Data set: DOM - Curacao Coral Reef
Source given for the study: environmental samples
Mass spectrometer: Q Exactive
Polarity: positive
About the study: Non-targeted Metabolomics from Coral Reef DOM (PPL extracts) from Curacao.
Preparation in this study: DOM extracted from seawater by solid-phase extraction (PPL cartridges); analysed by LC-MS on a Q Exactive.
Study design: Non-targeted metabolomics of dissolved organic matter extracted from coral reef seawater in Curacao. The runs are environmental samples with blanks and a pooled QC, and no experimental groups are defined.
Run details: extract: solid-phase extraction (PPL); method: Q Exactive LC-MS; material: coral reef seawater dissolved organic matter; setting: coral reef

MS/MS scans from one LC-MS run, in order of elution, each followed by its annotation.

add_spectrum(spectrum_id="F1", retention_time_s=647, charge_state="1+", precursor_mz=614.4840, mzs=[173.153,115.112,117.091,89.060,133.086,101.096,231.195,135.117,93.070,151.111,95.086,121.101,115.075,91.054,133.101,175.133,81.070,233.175,97.101,109.101,107.085,270.316,171.138,159.117,97.065,87.044], intensities=[100,58,38,18,12,11,11,11,10,8,8,7,7,7,6,6,5,5,5,5,5,5,5,4,4,4], ann=["C10H21O2+","C7H15O+","C6H13O2+","C4H9O2+","C6H13O3+","C6H13O+","C13H27O3+","C10H15+","C7H9+","C10H15O+","C7H11+","C9H13+","C6H11O2+","C7H7+","C10H13+","C9H19O3+","C6H9+","C12H25O4+","C7H13+","C8H13+","C8H11+","C18H40N+","C10H19O2+","C12H15+","C6H9O+","C4H7O2+"])
Call: C31H68NO10+; most likely C31H64O10 as [M+NH4]+. No structure assigned. Estimated probability 0.93.
Ranked candidates for C31H64O10 [M+NH4]+: 0.43 CCCCOCC(C)OCC(C)OCC(C)OCC(C)OCC(C)OCC(C)OCC(C)OCC(C)OCC(C)O | 0.14 CCCCOC(C)COC(C)COC(C)COC(C)COC(C)COC(C)COC(C)COC(C)COC(C)CO | 0.43 none of these

add_spectrum(spectrum_id="F2", retention_time_s=651, charge_state="1+", precursor_mz=468.3900, mzs=[89.060,85.101,133.086,91.054,283.174,195.123,177.112,141.164,83.086,117.091,147.101,99.117,81.070,171.138,253.163,87.044,107.085,95.086,103.075,93.070,451.363,109.101,97.101,121.101,130.122,101.096,145.122,135.117,111.117,145.101,123.117,151.097,447.346,151.112,125.096,119.086], intensities=[100,80,53,33,31,25,25,13,11,11,9,9,8,8,8,7,7,7,7,7,7,6,6,6,6,6,6,5,4,4,4,4,4,4,4,4], ann=["","C6H13+","","C7H7+","C12H27O7+ loss of C12H27N","C8H19O5+","","C10H21+","C6H11+","C6H13O2+","C7H15O3+","C7H15+","C6H9+","C10H19O2+","","C4H7O2+","C8H11+","C7H11+","C5H11O2+","C7H9+","C24H51O7+ loss of NH3","C8H13+","C7H13+","C9H13+","","C6H13O+","C8H17O2+","C10H15+","C8H15+","C11H13+","C9H15+","C6H15O4+","","C10H15O+","C8H13O+","C9H11+"])
Call: C24H54NO7+; most likely C24H50O7 as [M+NH4]+. No structure assigned. Class: Organooxygen compounds. Estimated probability 0.96.
Ranked candidates for C24H50O7 [M+NH4]+: 0.15 CCCCCCCCCCOCC(C)OCC(C)OCCOCCOCCOCCO (in silico) | 0.85 none of these

add_spectrum(spectrum_id="F3", retention_time_s=654, charge_state="1+", precursor_mz=333.3001, mzs=[89.060,85.101,151.096,133.086,283.242,273.222,107.070,255.211,147.117], intensities=[100,59,53,21,10,8,6,6,5], ann=["","C6H13+","C6H15O4+ loss of C13H26","","","","C4H11O3+","","C11H15+ loss of C8H26O4"])
Call: Ion formula C19H41O4+; adduct and structure open. Class: Organooxygen compounds. Estimated probability 1.00.

add_spectrum(spectrum_id="F4", retention_time_s=655, charge_state="1+", precursor_mz=412.3422, mzs=[228.196,226.180,95.085,175.148,81.070,346.310,109.101,193.158,347.294,412.344,180.175,83.086,93.070,121.101,107.085,97.101,135.117,211.169,163.148,371.162,119.085,149.132,133.101,329.285,147.116,151.148,210.185,111.080,97.065,165.070,212.165,208.169,319.299,105.070,173.133,167.085], intensities=[100,94,51,42,36,35,30,29,29,24,21,19,17,15,15,14,14,14,13,13,11,10,10,9,9,9,9,8,8,8,8,7,7,7,6,6], ann=["C13H26NO2+ loss of C11H20O2","C13H24NO2+ loss of C11H22O2","C7H11+","C13H19+","C6H9+","C23H40NO+ loss of CH6O3","C8H13+","C13H21O+","C23H39O2+ loss of CH7NO2","C24H46NO4+ (precursor)","C12H22N+","C6H11+","C7H9+","C9H13+","C8H11+","C7H13+","C10H15+","C13H23O2+","C12H19+","","C9H11+","C11H17+","C10H13+","C23H37O+ loss of CH9NO3","C11H15+","C11H19+","C13H24NO+","C7H11O+","C6H9O+","","C12H22NO2+","C13H22NO+","C22H39O+ loss of C2H7NO3","C8H9+","C13H17+","C13H11+"])
Call: Tentative composition C24H46NO4+. Estimated probability 0.83.

add_spectrum(spectrum_id="F5", retention_time_s=656, charge_state="1+", precursor_mz=299.2404, mzs=[299.240,95.085,109.101,83.086,97.101,81.070,123.117,111.117,137.132,77.006,105.037,125.132,133.068,161.099,91.021,151.148,119.052,147.084,165.164,85.101,249.258,179.179,101.042,175.115,87.027,217.162,121.101,107.086,93.070,135.117,193.195,139.148,143.089,149.132,173.099,79.054], intensities=[100,12,11,10,10,9,8,7,5,4,3,3,3,3,3,2,2,2,2,2,2,2,1,1,1,1,1,1,1,1,1,1,1,1,1,1], ann=["C18H35OS+ (precursor)","C7H11+","C8H13+ loss of C10H22OS","C6H11+","C7H13+","C6H9+","C9H15+ loss of C9H20OS","C8H15+ loss of C10H20OS","C10H17+ loss of C8H18OS","C2H5OS+","C4H9OS+ loss of C14H26","C9H17+ loss of C9H18OS","C6H13OS+ loss of C12H22","C8H17OS+ loss of C10H18","C3H7OS+","C11H19+ loss of C7H16OS","C5H11OS+ loss of C13H24","C7H15OS+ loss of C11H20","C12H21+ loss of C6H14OS","C6H13+","C18H33+ loss of H2OS","C13H23+ loss of C5H12OS","C5H9S+ loss of C13H26O","C9H19OS+ loss of C9H16","C4H7S+","C12H25OS+ loss of C6H10","C9H13+ loss of C9H22OS","C8H11+ loss of C10H24OS","C7H9+","C10H15+ loss of C8H20OS","C14H25+ loss of C4H10OS","C10H19+ loss of C8H16OS","C8H15S+ loss of C10H20O","C11H17+ loss of C7H18OS","C9H17OS+ loss of C9H18","C6H7+"])
Call: C18H35OS+; most likely C18H34OS as [M+H]+. No structure assigned. Estimated probability 0.91.

add_spectrum(spectrum_id="F6", retention_time_s=657, charge_state="1+", precursor_mz=418.3528, mzs=[207.159,89.060,151.096,133.086,145.122,101.096,418.347,83.086,107.070], intensities=[100,93,51,41,22,14,9,5,4], ann=["C10H23O4+","","C6H15O4+","","C8H17O2+","C6H13O+","","C6H11+","C4H11O3+"])
Call: Tentative composition C23H48NO5+. Estimated probability 0.70.

add_spectrum(spectrum_id="F7", retention_time_s=662, charge_state="1+", precursor_mz=388.3061, mzs=[371.279,203.128,173.117,95.085,109.101,125.096,187.133,81.070,155.107,97.101,189.112,107.086,83.086,305.248,93.070,137.096,139.111,153.091,135.080,151.148,323.257,388.301,135.117,291.231,121.101,181.122,79.054,85.065,89.060,347.239,119.085,157.122,171.102,91.054,83.049,111.080], intensities=[100,58,56,53,50,50,44,36,31,31,20,19,19,15,12,12,12,12,10,10,10,10,9,8,8,8,7,7,6,6,6,6,6,5,5,5], ann=["C21H39O5+ loss of NH3","C10H19O4+ loss of C11H23NO","C9H17O3+","C7H11+","C8H13+","C8H13O+","C10H19O3+","C6H9+","C9H15O2+","C7H13+","C9H17O4+ loss of C12H25NO","C8H11+","C6H11+","C20H33O2+ loss of CH9NO3","C7H9+","C9H13O+","C9H15O+","C9H13O2+","C9H11O+","C11H19+","C20H35O3+ loss of CH7NO2","C21H42NO5+ (precursor)","C10H15+","C19H31O2+ loss of C2H11NO3","C9H13+","C11H17O2+","C6H7+","C5H9O+","","","C9H11+","C9H17O2+","C9H15O3+","C7H7+","C5H7O+","C7H11O+"])
Call: Tentative composition C21H42NO5+. Estimated probability 0.81.

add_spectrum(spectrum_id="F8", retention_time_s=662, charge_state="1+", precursor_mz=437.2901, mzs=[153.055,125.060,111.044,217.195,271.227,95.085,81.070,109.101,235.206,97.101,127.112,83.086,93.033,113.096,85.101,191.164,133.101,115.112,121.101,123.117,147.117,135.117,161.133,119.086,192.168], intensities=[100,35,17,11,11,11,10,9,9,7,6,6,6,6,5,5,5,5,5,5,4,4,4,4,4], ann=["C8H9O3+","C7H9O2+","C6H7O2+","C16H25+","C16H31O3+ loss of C9H10O3","C7H11+","C6H9+","C8H13+","C16H27O+","C7H13+","C8H15O+","C6H11+","C6H5O+","C7H13O+","C6H13+","C10H23O3+","C10H13+","C7H15O+","C9H13+","C9H15+","C11H15+","C10H15+","C12H17+","C9H11+",""])
Call: Ion formula C25H41O6+; adduct and structure open. Estimated probability 0.97.

add_spectrum(spectrum_id="F9", retention_time_s=662, charge_state="1+", precursor_mz=454.3529, mzs=[95.085,81.070,121.101,93.070,135.117,107.085,109.101,119.086,89.060,133.101,153.091,105.070,210.186,145.101,231.138,95.049,91.054,131.085,123.081,159.057,137.096,111.081,85.065,354.261,167.107,151.112,85.101,156.138,125.096,149.133,159.117,115.111,123.117,97.065,147.117,156.102], intensities=[100,67,64,62,62,60,60,56,49,48,47,47,41,41,39,39,37,37,37,34,34,34,34,33,31,31,29,29,28,28,27,27,26,26,26,25], ann=["C7H11+","C6H9+","C9H13+","C7H9+","C10H15+","C8H11+","C8H13+","C9H11+","","C10H13+","C9H13O2+","C8H9+","C13H24NO+","C11H13+","C15H19O2+","C6H7O+","C7H7+","C10H11+","C8H11O+","","C9H13O+","C7H11O+","C5H9O+","","C10H15O2+","C10H15O+","C6H13+","C9H18NO+","C8H13O+","C11H17+","C12H15+","C7H15O+","C9H15+","C6H9O+","C11H15+","C8H14NO2+"])
Call: Tentative composition C26H48NO5+. Estimated probability 0.58.

add_spectrum(spectrum_id="F10", retention_time_s=662, charge_state="1+", precursor_mz=468.3687, mzs=[252.196,241.180,95.086,223.169,81.070,415.320,135.117,109.101,234.185,121.101,107.085,187.148,93.070,433.330,397.310,145.101,133.101,83.086,177.164,111.117,79.054,225.148,119.085,97.065,105.070,111.080,80.049,131.086,97.101,245.152,123.080,89.060,386.313,149.096,159.117,147.117], intensities=[100,86,81,64,56,45,40,35,35,34,31,30,20,17,16,15,14,14,13,12,12,11,11,11,11,10,10,10,10,10,10,10,9,9,9,9], ann=["C15H26NO2+","C14H25O3+","C7H11+","C14H23O2+","C6H9+","C27H43O3+ loss of 2 H2O + NH3","C10H15+","C8H13+","C15H24NO+","C9H13+","C8H11+","C14H19+","C7H9+","C27H45O4+ loss of H2O + NH3","C27H41O2+ loss of H9NO3","C11H13+","C10H13+","C6H11+","C13H21+","C8H15+","C6H7+","C13H21O3+","C9H11+","C6H9O+","C8H9+","C7H11O+","","C10H11+","C7H13+","","C8H11O+","","","C10H13O+","C12H15+","C11H15+"])
Call: Tentative composition C27H50NO5+. Estimated probability 0.84.

add_spectrum(spectrum_id="F11", retention_time_s=665, charge_state="1+", precursor_mz=426.3579, mzs=[226.180,228.196,133.101,95.085,175.148,109.101,81.070,360.326,193.159,126.091,361.310,121.101,426.361,83.085,93.070,107.085,180.174,98.096,105.070,211.169,203.143,135.116,97.101,210.186,119.086,203.089,171.138,163.147,123.117,85.065,257.212,149.132,343.300,111.080,147.116,91.054], intensities=[100,97,61,61,44,41,38,31,30,27,26,25,25,25,24,20,20,20,19,18,16,16,16,15,14,14,14,13,13,13,12,11,11,11,10,9], ann=["C13H24NO2+","C13H26NO2+ loss of C12H22O2","C10H13+","C7H11+","C13H19+","C8H13+","C6H9+","C24H42NO+ loss of CH6O3","C13H21O+","C7H12NO+","C24H41O2+ loss of CH7NO2","C9H13+","C25H48NO4+ (precursor)","C6H11+","C7H9+","C8H11+","C12H22N+","C6H12N+","C8H9+","C13H23O2+","C14H19O+","C10H15+","C7H13+","C13H24NO+","C9H11+","","C10H19O2+","C12H19+","C9H15+","C5H9O+","C15H29O3+ loss of C10H19NO","C11H17+","C24H39O+ loss of CH9NO3","C7H11O+","C11H15+","C7H7+"])
Call: Tentative composition C25H48NO4+. Estimated probability 0.71.

add_spectrum(spectrum_id="F12", retention_time_s=669, charge_state="1+", precursor_mz=474.3794, mzs=[257.211,133.101,93.070,151.112,107.085,95.085,109.101,105.070,123.117,171.138,81.070,125.096,251.200,219.174,285.206,91.054,425.327,175.148,121.101,135.117,119.086,89.060,85.065,147.117,113.096,83.086,153.091,163.112,123.080,167.107,111.080,97.101,207.158,149.133,95.049,131.086], intensities=[100,95,88,80,26,24,22,18,17,17,16,15,14,13,11,10,10,10,10,9,9,9,9,8,8,8,7,7,7,7,7,6,6,6,6,6], ann=["C15H29O3+","C10H13+","C7H9+","C10H15O+","C8H11+","C7H11+","C8H13+","C8H9+","C9H15+","C10H19O2+","C6H9+","C8H13O+","C16H27O2+","C15H23O+","C16H29O4+ loss of C10H23NO2","C7H7+","C25H45O5+ loss of CH7NO","C13H19+","C9H13+","C10H15+","C9H11+","","C5H9O+","C11H15+","C7H13O+","C6H11+","C9H13O2+","C11H15O+","C8H11O+","C10H15O2+","C7H11O+","C7H13+","C10H23O4+","C11H17+","C6H7O+","C10H11+"])
Call: Tentative composition C26H52NO6+. Estimated probability 0.54.

add_spectrum(spectrum_id="F13", retention_time_s=669, charge_state="1+", precursor_mz=450.3218, mzs=[163.075,390.299,95.085,105.033,135.117,234.185,107.086,109.101,81.070,89.060,171.138,156.102,119.085,121.101,117.091,93.070,247.242,123.117,85.101,97.065,450.318,227.143,239.127,97.101,149.132,83.086,115.075,137.133,207.159,191.180,243.137,133.101,175.148,163.147,180.138,177.164], intensities=[100,31,26,24,21,21,21,20,18,18,18,17,16,14,14,14,13,11,10,9,9,9,9,9,8,8,8,8,7,7,7,6,6,6,6,6], ann=["C10H11O2+","C24H40NO3+ loss of C2H4O2","C7H11+","C7H5O+","C10H15+","C15H24NO+","C8H11+","C8H13+","C6H9+","","C10H19O2+","C8H14NO2+","C9H11+","C9H13+","C6H13O2+","C7H9+","C18H31+","C9H15+","C6H13+","C6H9O+","C26H44NO5+ (precursor)","C16H19O+","C13H19O4+","C7H13+","C11H17+","C6H11+","C6H11O2+","C10H17+","C10H23O4+","C14H23+","C16H19O2+","C10H13+","C13H19+","","C11H18NO+","C13H21+"])
Call: Tentative composition C26H44NO5+. Estimated probability 0.87.

add_spectrum(spectrum_id="F14", retention_time_s=683, charge_state="1+", precursor_mz=546.4365, mzs=[151.112,93.070,133.101,111.117,199.169,107.085,135.117,89.060,109.101,95.085,121.101,171.138,81.070,85.065,91.054,105.070,123.117,83.086,123.081,165.091,119.086,79.054,109.065,137.096,161.133,111.080,147.117,159.117,95.049,149.096,191.179,137.133,127.111,131.086,167.107,129.127], intensities=[100,74,70,65,44,32,29,27,26,25,18,16,15,15,15,14,13,11,10,10,9,9,9,8,8,8,8,8,8,7,7,7,7,7,7,6], ann=["C10H15O+","C7H9+","C10H13+","C8H15+","C12H23O2+","C8H11+","C10H15+","","C8H13+","C7H11+","C9H13+","C10H19O2+","C6H9+","C5H9O+","C7H7+","C8H9+","C9H15+","C6H11+","C8H11O+","C10H13O2+","C9H11+","C6H7+","C7H9O+","C9H13O+","C12H17+","C7H11O+","C11H15+","C12H15+","C6H7O+","C10H13O+","C14H23+","C10H17+","C8H15O+","C10H11+","C10H15O2+","C8H17O+"])
Call: Tentative composition C30H60NO7+. Estimated probability 0.64.

add_spectrum(spectrum_id="F15", retention_time_s=684, charge_state="1+", precursor_mz=442.3529, mzs=[257.211,133.101,93.070,151.112,81.070,107.085,95.085,109.101,285.206,125.096,219.174,123.117,235.170,285.242,85.101,99.080,425.327,163.111,91.054,135.117,183.174,171.138,127.112,83.086,105.070,121.101,201.184], intensities=[100,40,30,24,24,16,14,14,11,8,8,8,8,7,7,6,6,6,6,6,6,5,5,5,5,5,4], ann=["C15H29O3+ loss of C10H19NO2","C10H13+","C7H9+","C10H15O+","C6H9+","C8H11+","C7H11+","C8H13+","C16H29O4+ loss of C9H19NO","C8H13O+","C15H23O+","C9H15+","C15H23O2+","C17H33O3+ loss of C8H15NO2","C6H13+","C6H11O+","C25H45O5+ loss of NH3","C11H15O+","C7H7+","C10H15+","C12H23O+","C10H19O2+","C8H15O+","C6H11+","C8H9+","C9H13+","C12H25O2+"])
Call: Ion formula C25H48NO5+; adduct and structure open. Estimated probability 0.97.

add_spectrum(spectrum_id="F16", retention_time_s=684, charge_state="1+", precursor_mz=556.4571, mzs=[309.242,277.216,295.226,95.086,135.117,121.101,93.070,109.101,133.101,113.096,107.086,81.070,151.113,139.111,119.086,89.060,85.101,125.096,185.117,165.127,285.242,181.101,105.070,159.117,149.096,83.086,155.106,151.096,183.137,147.116,149.133,85.065,99.081,95.049,131.086,327.253], intensities=[100,78,71,61,54,47,44,41,40,37,36,30,29,29,29,28,27,27,25,24,22,21,21,20,19,19,18,18,18,17,17,17,17,16,15,15], ann=["C19H33O3+","C18H29O2+","C18H31O3+","C7H11+","C10H15+","C9H13+","C7H9+","C8H13+","C10H13+","C7H13O+","C8H11+","C6H9+","C10H15O+","C9H15O+","C9H11+","","C6H13+","C8H13O+","C10H17O3+","C11H17O+","C17H33O3+","C14H13+","C8H9+","C12H15+","C10H13O+","C6H11+","C9H15O2+","C6H15O4+","C11H19O2+","C11H15+","C11H17+","C5H9O+","C6H11O+","C6H7O+","C10H11+","C19H35O4+"])
Call: Tentative composition C32H62NO6+. Estimated probability 0.56.

add_spectrum(spectrum_id="F17", retention_time_s=685, charge_state="1+", precursor_mz=582.4733, mzs=[201.164,135.117,95.085,161.132,107.086,187.148,81.070,93.070,145.101,159.117,121.101,252.196,241.180,109.101,91.054,223.169,219.175,131.086,233.190,119.085,89.060,191.179,133.101,83.086,105.070,234.185,85.065,97.064,173.133,149.132,151.112,123.116,97.101,79.054,109.064,111.080], intensities=[100,94,91,77,68,66,60,56,54,50,50,47,45,43,39,37,31,30,29,28,28,27,27,26,25,23,22,21,21,19,19,16,16,14,14,13], ann=["C15H21+","C10H15+","C7H11+","C12H17+","C8H11+","C14H19+","C6H9+","C7H9+","C11H13+","C12H15+","C9H13+","C15H26NO2+","C14H25O3+","C8H13+","C7H7+","C14H23O2+","C15H23O+","C10H11+","C16H25O+","C9H11+","","C14H23+","C10H13+","C6H11+","C8H9+","C15H24NO+","C5H9O+","C6H9O+","C13H17+","C11H17+","C10H15O+","C9H15+","C7H13+","C6H7+","C7H9O+","C7H11O+"])
Call: Tentative composition C34H64NO6+. Estimated probability 0.58.

add_spectrum(spectrum_id="F18", retention_time_s=687, charge_state="1+", precursor_mz=554.4421, mzs=[228.196,210.185,95.085,175.148,309.242,193.158,277.216,81.070,109.101,93.070,85.101,121.101,97.101,133.101,135.117,83.085,147.117,211.169,295.227,89.060,113.096,105.070,107.085,123.080,119.085,123.117,139.112,111.080,125.096,165.127,327.253,137.096,151.112,149.132,91.054,151.148], intensities=[100,63,44,41,39,29,28,25,25,22,20,19,19,19,18,18,16,16,16,16,16,15,14,14,13,13,12,12,12,11,10,10,10,10,10,9], ann=["C13H26NO2+","C13H24NO+","C7H11+","C13H19+","C19H33O3+","C13H21O+","C18H29O2+","C6H9+","C8H13+","C7H9+","C6H13+","C9H13+","C7H13+","C10H13+","C10H15+","C6H11+","C11H15+","C13H23O2+","C18H31O3+","","C7H13O+","C8H9+","C8H11+","C8H11O+","C9H11+","C9H15+","C9H15O+","C7H11O+","C8H13O+","C11H17O+","C19H35O4+","C9H13O+","C10H15O+","C11H17+","C7H7+","C11H19+"])
Call: Level 4: C32H60NO6+.
